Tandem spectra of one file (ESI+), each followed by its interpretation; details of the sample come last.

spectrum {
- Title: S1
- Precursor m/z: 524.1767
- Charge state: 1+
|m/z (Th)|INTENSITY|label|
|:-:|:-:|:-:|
|97.029|100|C5H5O2+|
|220.061|83|C11H10NO4+|
|400.124|38||
|107.050|27|C7H7O+|
|238.072|19|C11H12NO5+|
|221.064|12||
|124.039|12|C6H6NO2+|
|106.030|11|C6H4NO+|
|401.127|10||
|254.067|8|C11H12NO6+|
|98.033|6||
}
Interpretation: C24H30NO12+; most likely C24H29NO12 as [M+H]+. No structure assigned. Likely class: Organooxygen compounds. RT 3.0 min.
Candidates for C24H29NO12 [M+H]+, with the chance of each: O=C(OCC1(O)COC(OC2C(Oc3ccc(CO)cc3)OC(CO)C(O)C2O)C1O)c1cccnc1: 0.45; O=C(OCC1(O)COC(OC2C(Oc3ccc(CO)cc3)OC(CO)C(O)C2O)C1O)c1ccccn1: 0.04; none of these: 0.51

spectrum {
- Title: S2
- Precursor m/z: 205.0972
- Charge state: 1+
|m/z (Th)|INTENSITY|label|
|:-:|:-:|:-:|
|146.060|100|C9H8NO+ (C2H5NO lost)|
|118.066|94|C8H8N+ from *c1c[nH]c2ccccc12|
|144.081|45|C10H10N+ (CH3NO2 lost)|
|143.073|42|C10H9N+•|
|132.081|31|C9H10N+ from *Cc1c[nH]c2ccccc12|
|142.066|24|C10H8N+ (CH5NO2 lost)|
|130.065|21|C9H8N+ indolylmethyl (quinolinium)|
|170.060|17|C11H8NO+ (H2O + NH3 lost)|
|159.092|15|C10H11N2+ tryptophan immonium|
|115.055|15|C9H7+ (C2H6N2O2 lost)|
|188.071|14|C11H10NO2+ (NH3 lost)|
|117.060|11||
|147.063|7||
|119.069|6||
}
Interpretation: Putatively Tryptophan (C11H12N2O2, [M+H]+): NC(Cc1c[nH]c2ccccc12)C(=O)O. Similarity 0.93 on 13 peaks. RT 0.9 min.

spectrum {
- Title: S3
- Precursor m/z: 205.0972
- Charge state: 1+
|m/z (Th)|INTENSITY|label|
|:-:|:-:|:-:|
|118.066|100|C8H8N+ from *c1c[nH]c2ccccc12|
|146.060|95|C9H8NO+ (C2H5NO lost)|
|143.073|53|C10H9N+•|
|144.081|45|C10H10N+ (CH3NO2 lost)|
|132.081|33|C9H10N+ from *Cc1c[nH]c2ccccc12|
|142.066|28|C10H8N+ (CH5NO2 lost)|
|130.066|20|C9H8N+ indolylmethyl (quinolinium)|
|170.060|19|C11H8NO+ (H2O + NH3 lost)|
|115.055|18|C9H7+ (C2H6N2O2 lost)|
|159.092|16|C10H11N2+ tryptophan immonium|
|117.059|14||
|188.071|12|C11H10NO2+ (NH3 lost)|
|147.064|8||
|119.068|7||
}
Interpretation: C11H12N2O2, seen as [M+H]+. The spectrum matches Tryptophan, NC(Cc1c[nH]c2ccccc12)C(=O)O (MSI level 2). Compound class: Indoles and derivatives. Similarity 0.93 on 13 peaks. RT 1.0 min.

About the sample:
Source given for the study: food metagenome
Instrument: maXis
Study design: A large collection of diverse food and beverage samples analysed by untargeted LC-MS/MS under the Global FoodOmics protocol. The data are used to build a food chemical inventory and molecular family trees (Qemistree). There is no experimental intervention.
Material: pumpkin seeds
Study: GFOP - subsets - Qemistree
